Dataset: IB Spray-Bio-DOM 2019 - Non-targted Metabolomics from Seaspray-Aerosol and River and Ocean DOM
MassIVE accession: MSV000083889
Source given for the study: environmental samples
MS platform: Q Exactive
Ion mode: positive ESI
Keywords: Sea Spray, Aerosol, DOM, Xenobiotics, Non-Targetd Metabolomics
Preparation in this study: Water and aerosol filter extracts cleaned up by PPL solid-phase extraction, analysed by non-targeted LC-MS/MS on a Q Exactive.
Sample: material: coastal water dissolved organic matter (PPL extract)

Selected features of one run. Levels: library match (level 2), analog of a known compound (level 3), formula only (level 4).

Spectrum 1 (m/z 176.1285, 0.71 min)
WEAK [up to 4%]: m/z 120.981
MEDIUM [4 to 15%]: m/z 98.060 [C5H8NO+ (loss of C3H10O2)]	102.055 [C4H8NO2+ (loss of C4H10O)]	102.970	125.003	130.086 [C6H12NO2+ (loss of C2H6O)]	143.997	152.939	158.081	159.065
STRONG [15 to 50%]: m/z 81.034 [C5H5O+ (loss of C3H13NO2)]	84.960	85.029 [C4H5O2+ (loss of C4H13NO)]	116.071 [C5H10NO2+ (loss of C3H8O)]	144.066
VERY STRONG [over 50%]: m/z 84.045 [C4H6NO+ (loss of C4H12O2)]	117.055 [C5H9O3+ (loss of C3H9N)]	176.128 [C8H18NO3+ precursor]
-> Composition C8H18NO3+; not identified further.
Structure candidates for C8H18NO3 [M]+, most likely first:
[(2R)-2-hydroxy-4-methoxy-4-oxobutyl]-trimethylazanium, COC(=O)CC(O)C[N+](C)(C)C: 47%
not listed: 53%

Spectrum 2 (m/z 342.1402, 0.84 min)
WEAK [up to 4%]: m/z 81.034	101.024	217.105	241.071	271.083	342.137 [C12H24NO10+ precursor]
MEDIUM [4 to 15%]: m/z 87.044 [C4H7O2+]	99.044 [C5H7O2+]	109.029 [C6H5O2+]	115.039 [C5H7O3+]	117.055 [C5H9O3+]	163.060 [C6H11O5+ (loss of C6H13NO5)]	300.993	319.001
STRONG [15 to 50%]: m/z 97.029 [C5H5O2+]
VERY STRONG [over 50%]: m/z 85.029 [C4H5O2+]	127.039 [C6H7O3+]	145.050 [C6H9O4+ (loss of C6H15NO6)]
-> Likely formula C12H20O10 ([M+NH4]+, ion C12H24NO10+).
Structure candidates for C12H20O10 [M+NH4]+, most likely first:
bis-fructose 2',1:2,1'-dianhydride, OCC1OC2(COC3(CO2)OC(CO)C(O)C3O)C(O)C1O: 11%
OCC1OC(O)C(O)C(O)C1OC1OC2COC(C2O)C1O: 10%
OCC1OC2OCC3(OCC(O)C(O)C3O)OC2C(O)C1O: 10%
OCC1OC2OC3C(OC(CO)C(O)C3O)OC2C(O)C1O: 10%
OCC1OC2OCC3(OC(CO)C(O)C3O)OC2C(O)C1O: 9%
not listed: 50%

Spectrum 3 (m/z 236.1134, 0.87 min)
WEAK [up to 4%]: m/z 81.034	97.029	99.044	109.029	127.039
MEDIUM [4 to 15%]: m/z 96.045 [C5H6NO+ (loss of C4H12O5)]	98.060
STRONG [15 to 50%]: m/z 84.045 [C4H6NO+ (loss of C5H12O5)]	126.055 [C6H8NO2+ (loss of C3H10O4)]	144.066 [C6H10NO3+ (loss of C3H8O3)]	168.066 [C8H10NO3+ (loss of CH8O3)]	186.076 [C8H12NO4+ (loss of CH6O2)]	204.087 [C8H14NO5+ HexNAc oxonium]
VERY STRONG [over 50%]: m/z 138.055 [C7H8NO2+ (loss of C2H10O4)]
-> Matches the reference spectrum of Methyl 2-acetamido-2-deoxy-beta-D-glucopyranoside. Formula C9H17NO6, ion [M+H]+, structure COC1OC(CO)C(O)C(O)C1NC(C)=O. Compound class: Organooxygen compounds.

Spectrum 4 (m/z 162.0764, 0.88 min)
MEDIUM [4 to 15%]: m/z 98.013	102.091	102.970	107.018	112.076	120.981	130.050 [C5H8NO3+ (loss of CH4O)]	130.086	143.997	144.066 [C6H10NO3+ (loss of H2O)]	145.050 [C6H9O4+ (loss of NH3)]	162.076 [C6H12NO4+ precursor]
STRONG [15 to 50%]: m/z 84.045 [C4H6NO+ (loss of C2H6O3)]	84.960	88.039 [C3H6NO2+ (loss of C3H6O2)]	116.071 [C5H10NO2+ (loss of CH2O2)]
VERY STRONG [over 50%]: m/z 85.065 [C5H9O+ (loss of CH3NO3)]	102.055 [C4H8NO2+ (loss of C2H4O2)]
-> Likely formula C6H11NO4 ([M+H]+, ion C6H12NO4+).

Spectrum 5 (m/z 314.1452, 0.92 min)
MEDIUM [4 to 15%]: m/z 87.044 [C4H7O2+]	103.039 [C4H7O3+]	127.039 [C6H7O3+ (loss of C5H17NO6)]	132.066	136.062	139.039 [C7H7O3+ (loss of C4H17NO6)]	150.077 [C5H12NO4+ (loss of C6H12O5)]	157.050 [C7H9O4+ (loss of C4H15NO5)]	165.076 [C6H13O5+ (loss of C5H11NO4)]	169.050 [C8H9O4+ (loss of C3H15NO5)]	247.081 [C10H15O7+ (loss of CH9NO2)]	265.092 [C10H17O8+ (loss of CH7NO)]
STRONG [15 to 50%]: m/z 85.029 [C4H5O2+]	211.060 [C10H11O5+ (loss of CH13NO4)]	229.071 [C10H13O6+ (loss of CH11NO3)]
VERY STRONG [over 50%]: m/z 97.029 [C5H5O2+]	115.039 [C5H7O3+ (loss of C6H17NO6)]	133.050 [C5H9O4+ (loss of C6H15NO5)]
-> Likely formula C11H20O9 ([M+NH4]+, ion C11H24NO9+). Likely class: Organooxygen compounds.

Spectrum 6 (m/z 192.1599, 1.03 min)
WEAK [up to 4%]: m/z 79.055	81.070	86.061	101.060	115.059	119.018	119.049	146.028	160.097	164.107	174.113	174.149
MEDIUM [4 to 15%]: m/z 123.965	128.019	146.060
VERY STRONG [over 50%]: m/z 98.097 [C6H12N+ (loss of C3H10O3)]	116.107 [C6H14NO+ (loss of C3H8O2)]	192.160 [C9H22NO3+ precursor]
-> Likely formula C9H21NO3 ([M+H]+, ion C9H22NO3+).

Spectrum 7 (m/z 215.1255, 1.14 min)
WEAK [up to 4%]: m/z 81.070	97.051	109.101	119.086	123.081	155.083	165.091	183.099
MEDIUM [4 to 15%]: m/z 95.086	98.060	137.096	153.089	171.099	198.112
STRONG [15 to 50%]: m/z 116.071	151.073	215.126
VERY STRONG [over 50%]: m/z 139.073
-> Likely formula C7H14N6O2 ([M+H]+, ion C7H15N6O2+).
Structure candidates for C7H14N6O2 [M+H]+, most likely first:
2-N,2-N-bis(methoxymethyl)-1,3,5-triazine-2,4,6-triamine, COCN(COC)c1nc(N)nc(N)n1: 30%
2-N,4-N-bis(methoxymethyl)-1,3,5-triazine-2,4,6-triamine, COCNc1nc(N)nc(NCOC)n1: 30%
not listed: 40%

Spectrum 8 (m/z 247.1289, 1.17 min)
MEDIUM [4 to 15%]: m/z 104.071 [C4H10NO2+ (loss of C6H9NO3)]	116.071 [C5H10NO2+ (loss of C5H9NO3)]	159.117	173.096	201.126	215.107	229.066
STRONG [15 to 50%]: m/z 102.055 [C4H8NO2+ (loss of C6H11NO3)]	130.050 [C5H8NO3+ (loss of C5H11NO2)]	170.081 [C8H12NO3+ (loss of C2H7NO2)]	184.097 [C9H14NO3+ (loss of CH5NO2)]	186.113 [C9H16NO3+ (loss of CH3NO2)]	187.112	229.121	230.103 [C10H16NO5+ (loss of NH3)]	247.133
VERY STRONG [over 50%]: m/z 84.045 [C4H6NO+ (loss of C6H13NO4)]	118.086 [C5H12NO2+ (loss of C5H7NO3)]
-> Likely formula C10H18N2O5 ([M+H]+, ion C10H19N2O5+). Likely class: Carboxylic acids and derivatives.
Structure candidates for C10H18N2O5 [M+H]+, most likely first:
gamma-glutamylvaline, CC(C)C(NC(=O)CCC(N)C(=O)O)C(=O)O: 38%
2-amino-5-[[(1S)-1-carboxybutyl]amino]-5-oxopentanoic acid, CCCC(NC(=O)CCC(N)C(=O)O)C(=O)O: 13%
not listed: 49%

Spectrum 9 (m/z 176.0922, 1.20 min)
MEDIUM [4 to 15%]: m/z 81.034 [C5H5O+ (loss of C2H9NO3)]	87.044 [C4H7O2+ (loss of C3H7NO2)]	101.024 [C4H5O3+ (loss of C3H9NO)]	102.055 [C4H8NO2+ (loss of C3H6O2)]	115.076 [C6H11O2+ (loss of CH3NO2)]	130.066	158.081 [C7H12NO3+ (loss of H2O)]
STRONG [15 to 50%]: m/z 84.045 [C4H6NO+ (loss of C3H8O3)]	97.008	98.060 [C5H8NO+ (loss of C2H6O3)]	106.992	116.071 [C5H10NO2+ (loss of C2H4O2)]	158.003	158.118
VERY STRONG [over 50%]: m/z 115.039 [C5H7O3+ (loss of C2H7NO)]	125.003	126.055 [C6H8NO2+ (loss of CH6O2)]	144.066 [C6H10NO3+ (loss of CH4O)]
-> Likely formula C7H13NO4 ([M+H]+, ion C7H14NO4+).

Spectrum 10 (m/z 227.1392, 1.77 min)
MEDIUM [4 to 15%]: m/z 84.081 [C5H10N+ (loss of C6H9NO3)]	93.070 [C7H9+ (loss of C4H10N2O3)]	107.085 [C8H11+ (loss of C3H8N2O3)]	121.101 [C9H13+ (loss of C2H6N2O3)]	135.081 [C9H11O+ (loss of C2H8N2O2)]	135.117 [C10H15+ (loss of CH4N2O3)]	149.096 [C10H13O+ (loss of CH6N2O2)]	149.133	164.100	167.070 [C9H11O3+ (loss of C2H8N2)]	167.107 [C10H15O2+ (loss of CH4N2O)]	181.062
STRONG [15 to 50%]: m/z 130.086 [C6H12NO2+ (loss of C5H7NO)]	181.098 [C9H13N2O2+ (loss of C2H6O)]	209.094
VERY STRONG [over 50%]: m/z 84.045 [C4H6NO+ (loss of C7H13NO2)]	116.071 [C5H10NO2+ (loss of C6H9NO)]	227.140 [C11H19N2O3+ precursor]
-> Likely formula C11H18N2O3 ([M+H]+, ion C11H19N2O3+).

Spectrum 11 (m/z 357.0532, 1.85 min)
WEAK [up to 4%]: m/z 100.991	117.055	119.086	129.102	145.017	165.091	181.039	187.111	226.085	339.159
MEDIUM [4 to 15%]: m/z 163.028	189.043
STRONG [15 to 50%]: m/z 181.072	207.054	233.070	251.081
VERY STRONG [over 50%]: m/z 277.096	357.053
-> Unknown.

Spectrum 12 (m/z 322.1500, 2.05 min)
WEAK [up to 4%]: m/z 99.045	101.060	109.029	116.070	117.055	275.985	304.084	304.119	304.193
MEDIUM [4 to 15%]: m/z 84.045 [C4H6NO+]	96.045 [C5H6NO+]	98.060 [C5H8NO+]	290.124 [C12H20NO7+ (loss of CH4O)]
STRONG [15 to 50%]: m/z 126.055 [C6H8NO2+ (loss of C7H16O6)]	144.066 [C6H10NO3+ (loss of C7H14O5)]	168.066 [C8H10NO3+ (loss of C5H14O5)]	186.076 [C8H12NO4+ (loss of C5H12O4)]
VERY STRONG [over 50%]: m/z 138.055 [C7H8NO2+ (loss of C6H16O6)]
-> Likely formula C13H23NO8 ([M+H]+, ion C13H24NO8+). Likely class: Organooxygen compounds.
Structure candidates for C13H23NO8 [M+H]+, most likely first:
COC(=O)C(C)OC1C(O)C(CO)OC(OC)C1NC(C)=O: 30%
CC(=O)NC1C(OCCCCC(=O)O)OC(CO)C(O)C1O: 3%
not listed: 67%

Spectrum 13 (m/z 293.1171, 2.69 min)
MEDIUM [4 to 15%]: m/z 116.071 [C5H10NO2+ (loss of C6H11NO3S)]	130.050 [C5H8NO3+ (loss of C6H13NO2S)]	173.072	177.043	182.081 [C9H12NO3+ (loss of C2H9NO2S)]	221.070	233.092	265.096	275.139	276.090 [C11H18NO5S+ (loss of NH3)]
STRONG [15 to 50%]: m/z 84.045 [C4H6NO+]	216.067	247.086	275.103	293.116 [C11H21N2O5S+ precursor]
VERY STRONG [over 50%]: m/z 104.053 [C4H10NS+ (loss of C7H11NO5)]	147.048 [C6H11O2S+ (loss of C5H10N2O3)]	164.074 [C6H14NO2S+ (loss of C5H7NO3)]
-> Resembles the [M+H]+ spectrum of gamma-Glutamylmethionine (CSCCC(N=C(O)CCC(N)C(=O)O)C(=O)O, m/z 279.1009); the precursor differs by +CH2. Formula C11H20N2O5S, [M+H]+. The link is tentative.

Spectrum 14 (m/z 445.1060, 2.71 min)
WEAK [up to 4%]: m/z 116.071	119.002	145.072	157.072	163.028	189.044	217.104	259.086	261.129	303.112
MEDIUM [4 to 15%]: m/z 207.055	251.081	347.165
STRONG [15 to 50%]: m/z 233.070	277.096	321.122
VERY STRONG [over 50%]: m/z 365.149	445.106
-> Unknown.

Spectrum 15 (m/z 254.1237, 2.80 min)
WEAK [up to 4%]: m/z 135.065	147.102	237.097
MEDIUM [4 to 15%]: m/z 89.060 [C4H9O2+ (loss of C5H11NO5)]	103.039 [C4H7O3+ (loss of C5H13NO4)]	133.086	179.092 [C7H15O5+ (loss of C2H5NO2)]
STRONG [15 to 50%]: m/z 103.075 [C5H11O2+ (loss of C4H9NO5)]	209.139
VERY STRONG [over 50%]: m/z 117.055 [C5H9O3+ (loss of C4H11NO4)]
-> Likely formula C9H16O7 ([M+NH4]+, ion C9H20NO7+). Likely class: Carboxylic acids and derivatives.

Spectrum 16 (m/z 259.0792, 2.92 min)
WEAK [up to 4%]: m/z 86.097	93.070	107.049	107.085	142.032	146.081	152.058	153.066	163.076	177.091	181.086	241.066
MEDIUM [4 to 15%]: m/z 151.073 [C7H12NaO2+ (loss of C2H4O5)]	201.074 [C7H14NaO5+ (loss of C2H2O2)]	227.125
STRONG [15 to 50%]: m/z 165.089	195.099
VERY STRONG [over 50%]: m/z 259.079 [C9H16NaO7+ precursor]
-> Likely formula C9H16O7 ([M+Na]+, ion C9H16NaO7+). Another ion of the same compound would help confirm this.

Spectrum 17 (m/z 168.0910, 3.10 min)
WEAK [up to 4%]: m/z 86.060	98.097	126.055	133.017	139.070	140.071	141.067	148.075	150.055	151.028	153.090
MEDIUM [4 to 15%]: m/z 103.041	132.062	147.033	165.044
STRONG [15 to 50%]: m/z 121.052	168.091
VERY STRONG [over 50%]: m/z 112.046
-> No confident match or formula.

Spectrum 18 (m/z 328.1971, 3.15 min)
WEAK [up to 4%]: m/z 86.097	99.044	115.076	116.071	143.070
MEDIUM [4 to 15%]: m/z 87.044 [C4H7O2+]	101.060 [C5H9O2+]	103.076 [C5H11O2+]	147.065 [C6H11O4+ (loss of C7H19NO4)]	161.081 [C7H13O4+ (loss of C6H17NO4)]	177.113 [C8H17O4+ (loss of C5H13NO4)]	265.129 [C11H21O7+ (loss of C2H9NO)]	283.175 [C12H27O7+ (loss of CH3NO)]	311.170 [C13H27O8+ (loss of NH3)]
STRONG [15 to 50%]: m/z 89.060 [C4H9O2+]	103.039 [C4H7O3+]	133.086
VERY STRONG [over 50%]: m/z 117.055 [C5H9O3+]
-> Likely formula C13H26O8 ([M+NH4]+, ion C13H30NO8+). Likely class: Carboxylic acids and derivatives.
Structure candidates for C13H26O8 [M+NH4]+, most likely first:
COC(=O)COCCOCCOCCOCCOCCO: 7%
O=COCCOCCOCCOCCOCCOCCO: 5%
not listed: 88%

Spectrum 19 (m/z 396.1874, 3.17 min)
MEDIUM [4 to 15%]: m/z 82.065 [C5H8N+]	84.081 [C5H10N+]	102.092 [C5H12NO+]	130.086 [C6H12NO2+]	150.128 [C10H16N+]	174.112 [C8H16NO3+]	218.137	306.155 [C13H24NO7+ (loss of C3H6O3)]	322.187 [C14H28NO7+ (loss of C2H2O3)]
STRONG [15 to 50%]: m/z 100.076 [C5H10NO+]	190.108 [C8H16NO4+]	218.103 [C9H16NO5+ (loss of C7H14O5)]
VERY STRONG [over 50%]: m/z 117.055 [C5H9O3+]	128.071 [C6H10NO2+]	234.134 [C10H20NO5+ (loss of C6H10O5)]	262.129 [C11H20NO6+ (loss of C5H10O4)]	350.182 [C15H28NO8+ (loss of CH2O2)]	396.185 [C16H30NO10+ precursor]
-> Likely formula C16H29NO10 ([M+H]+, ion C16H30NO10+). Likely class: Carboxylic acids and derivatives.

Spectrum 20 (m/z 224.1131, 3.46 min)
WEAK [up to 4%]: m/z 147.102	164.070	192.102	206.118
MEDIUM [4 to 15%]: m/z 103.075 [C5H11O2+ (loss of C3H7NO4)]	104.079	121.065	131.070 [C6H11O3+ (loss of C2H7NO3)]	133.086	134.089	135.065 [C5H11O4+ (loss of C3H7NO2)]	148.105	207.087 [C8H15O6+ (loss of NH3)]
STRONG [15 to 50%]: m/z 89.060 [C4H9O2+ (loss of C4H9NO4)]	90.063	117.091 [C6H13O2+ (loss of C2H5NO4)]	118.094
VERY STRONG [over 50%]: m/z 117.055 [C5H9O3+ (loss of C3H9NO3)]
-> Likely formula C8H14O6 ([M+NH4]+, ion C8H18NO6+).

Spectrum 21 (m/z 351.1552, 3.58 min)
MEDIUM [4 to 15%]: m/z 87.044 [C4H7O2+]	101.060 [C5H9O2+]	117.055 [C5H9O3+]	122.060 [C7H8NO+]	136.062	173.071 [C10H9N2O+ (loss of C7H14O5)]	246.113 [C14H16NO3+ (loss of C3H7NO3)]	273.085	273.122	301.119 [C16H17N2O4+ (loss of CH6O2)]	333.106	333.146
STRONG [15 to 50%]: m/z 140.071 [C7H10NO2+]	152.071 [C8H10NO2+ (loss of C9H13NO4)]	274.107 [C15H16NO4+ (loss of C2H7NO2)]	319.129 [C16H19N2O5+ (loss of CH4O)]
VERY STRONG [over 50%]: m/z 291.134 [C15H19N2O4+ (loss of C2H4O2)]	351.156 [C17H23N2O6+ precursor]
-> Composition C17H23N2O6+; not identified further.

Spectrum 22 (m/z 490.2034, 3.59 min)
WEAK [up to 4%]: m/z 258.098	410.120
MEDIUM [4 to 15%]: m/z 84.045 [C4H6NO+]	89.060 [C4H9O2+]	96.045 [C5H6NO+]	98.060 [C5H8NO+]	126.055 [C6H8NO2+]	130.050 [C5H8NO3+]	133.086	305.134 [C12H21N2O7+ (loss of C8H11NO4)]
STRONG [15 to 50%]: m/z 116.071 [C5H10NO2+]	144.066 [C6H10NO3+]	168.066 [C8H10NO3+]	186.076 [C8H12NO4+]	301.140 [C13H21N2O6+ (loss of C7H11NO5)]	329.135 [C14H21N2O7+ (loss of C6H11NO4)]
VERY STRONG [over 50%]: m/z 138.055 [C7H8NO2+]	162.076 [C6H12NO4+]
-> Likely formula C20H31N3O11 ([M+H]+, ion C20H32N3O11+). Likely class: Carboxylic acids and derivatives.
Structure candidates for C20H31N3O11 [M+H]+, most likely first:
COC(=O)CCC(NC(=O)C(C)NC(=O)C(C)OC1C(O)C2COC(O2)C1NC(C)=O)C(=O)O (in silico): 13%
not listed: 87%

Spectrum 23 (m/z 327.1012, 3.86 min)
WEAK [up to 4%]: m/z 133.086	184.043	309.090
MEDIUM [4 to 15%]: m/z 89.060 [C4H9O2+]	108.044 [C6H6NO+]	117.055 [C5H9O3+]	144.066 [C6H10NO3+ (loss of C8H9NO2S)]	176.038 [C6H10NO3S+ (loss of C8H9NO2)]	194.027 [C9H8NO2S+ (loss of C5H11NO3)]	253.064 [C11H13N2O3S+ (loss of C3H6O2)]	268.064 [C12H14NO4S+ (loss of C2H5NO)]	295.075 [C13H15N2O4S+ (loss of CH4O)]	327.100 [C14H19N2O5S+ precursor]
STRONG [15 to 50%]: m/z 166.032 [C8H8NOS+ (loss of C6H11NO4)]	285.091 [C12H17N2O4S+ (loss of C2H2O)]
VERY STRONG [over 50%]: m/z 140.017 [C6H6NOS+ (loss of C8H13NO4)]	182.027 [C8H8NO2S+ (loss of C6H11NO3)]	208.043 [C10H10NO2S+ (loss of C4H9NO3)]
-> Likely formula C14H18N2O5S ([M+H]+, ion C14H19N2O5S+). Likely class: Carboxylic acids and derivatives.
Structure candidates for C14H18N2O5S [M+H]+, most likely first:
COC(=O)C(CSc1cc(NC(C)=O)ccc1O)NC(C)=O (in silico): 22%
not listed: 78%

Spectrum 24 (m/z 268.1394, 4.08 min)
WEAK [up to 4%]: m/z 87.044	103.075	131.034	137.060	179.092	208.096	236.091	250.109	250.145	251.113	251.150
MEDIUM [4 to 15%]: m/z 89.060 [C4H9O2+ (loss of C6H13NO5)]	113.060 [C6H9O2+ (loss of C4H13NO5)]	133.086
STRONG [15 to 50%]: m/z 219.123
VERY STRONG [over 50%]: m/z 101.060 [C5H9O2+ (loss of C5H13NO5)]	117.055 [C5H9O3+ (loss of C5H13NO4)]
-> Likely formula C10H18O7 ([M+NH4]+, ion C10H22NO7+).

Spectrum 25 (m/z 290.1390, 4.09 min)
WEAK [up to 4%]: m/z 230.082	241.108	272.164
MEDIUM [4 to 15%]: m/z 82.065 [C5H8N+]	86.060 [C4H8NO+]	101.060 [C5H9O2+ (loss of C11H11NO2)]	105.034 [C7H5O+ (loss of C9H15NO3)]	150.092 [C9H12NO+ (loss of C7H8O3)]	158.118 [C8H16NO2+ (loss of C8H4O2)]	177.091 [C11H13O2+ (loss of C5H7NO2)]	181.086 [C10H13O3+ (loss of C6H7NO)]	195.102 [C11H15O3+ (loss of C5H5NO)]	223.097 [C12H15O4+ (loss of C4H5N)]	237.113 [C13H17O4+ (loss of C3H3N)]	255.123	272.129 [C16H18NO3+ (loss of H2O)]
VERY STRONG [over 50%]: m/z 168.102 [C9H14NO2+ (loss of C7H6O2)]	290.139 [C16H20NO4+ precursor]
-> Likely formula C16H19NO4 ([M+H]+, ion C16H20NO4+).
Structure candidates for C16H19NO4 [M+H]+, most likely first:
Benzoylecgonine, CN1C2CCC1C(C(=O)O)C(OC(=O)c1ccccc1)C2: 22%
not listed: 78%

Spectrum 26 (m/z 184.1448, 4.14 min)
WEAK [up to 4%]: m/z 81.070	83.086 [C6H11+ (loss of C3H7N3O)]	84.045	95.086	96.045	96.081	110.060 [C6H8NO+ (loss of C3H10N2)]	138.092 [C8H12NO+ (loss of CH6N2)]	143.071	152.071	166.095	166.123
MEDIUM [4 to 15%]: m/z 100.112 [C6H14N+ (loss of C3H4N2O)]	124.076 [C7H10NO+ (loss of C2H8N2)]	156.102	156.150 [C8H18N3+ (loss of CO)]
VERY STRONG [over 50%]: m/z 114.128 [C7H16N+ (loss of C2H2N2O)]	184.145 [C9H18N3O+ precursor]
-> Likely formula C9H17N3O ([M+H]+, ion C9H18N3O+).
Structure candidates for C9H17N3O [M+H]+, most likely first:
2-amino-4-hexyl-1,4-dihydroimidazol-5-one, CCCCCCC1N=C(N)NC1=O: 14%
CCCCCC1C(=O)N=C(N)N1C (in silico): 9%
not listed: 77%

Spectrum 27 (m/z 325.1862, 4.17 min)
WEAK [up to 4%]: m/z 83.050	161.081	164.070	181.098	182.101	201.091	219.101	233.117	247.097	261.112	307.122	307.164
MEDIUM [4 to 15%]: m/z 131.071 [C6H11O3+ (loss of C8H18O5)]	133.086
STRONG [15 to 50%]: m/z 87.044 [C4H7O2+]	89.060 [C4H9O2+]	117.055 [C5H9O3+]
VERY STRONG [over 50%]: m/z 99.044 [C5H7O2+]
-> Likely formula C14H28O8 ([M+H]+, ion C14H29O8+).
Structure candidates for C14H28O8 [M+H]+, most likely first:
COC(=O)CCOCCOCCOCCOCCOCCO: 14%
not listed: 86%

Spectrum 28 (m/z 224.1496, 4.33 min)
WEAK [up to 4%]: m/z 87.044	89.060	131.070	149.117	164.071	166.086	178.122	183.100	192.101	206.081	206.117	207.159
MEDIUM [4 to 15%]: m/z 103.039 [C4H7O3+ (loss of C5H15NO2)]	117.091 [C6H13O2+ (loss of C3H9NO3)]	131.107 [C7H15O2+ (loss of C2H7NO3)]	207.123 [C9H19O5+ (loss of NH3)]
STRONG [15 to 50%]: m/z 103.076 [C5H11O2+ (loss of C4H11NO3)]
VERY STRONG [over 50%]: m/z 117.055 [C5H9O3+ (loss of C4H13NO2)]
-> Likely formula C9H18O5 ([M+NH4]+, ion C9H22NO5+).
Structure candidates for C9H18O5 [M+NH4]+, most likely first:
methyl 2-[2-(2-ethoxyethoxy)ethoxy]acetate, CCOCCOCCOCC(=O)OC: 24%
CCOCCOCCOC(=O)COC (in silico): 6%
not listed: 70%

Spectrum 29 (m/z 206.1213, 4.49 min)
WEAK [up to 4%]: m/z 83.086	111.081	115.075	116.079	146.060	147.047	160.075	188.034	188.070
MEDIUM [4 to 15%]: m/z 87.081 [C5H11O+ (loss of C4H9NOS)]	146.024	206.118
STRONG [15 to 50%]: m/z 87.026 [C4H7S+ (loss of C5H13NO2)]	97.065 [C6H9O+ (loss of C3H11NOS)]	101.042 [C5H9S+ (loss of C4H11NO2)]
VERY STRONG [over 50%]: m/z 129.037 [C6H9OS+ (loss of C3H11NO)]	129.091 [C7H13O2+ (loss of C2H7NS)]	189.095 [C9H17O2S+ (loss of NH3)]
-> Composition C9H20NO2S+; not identified further.
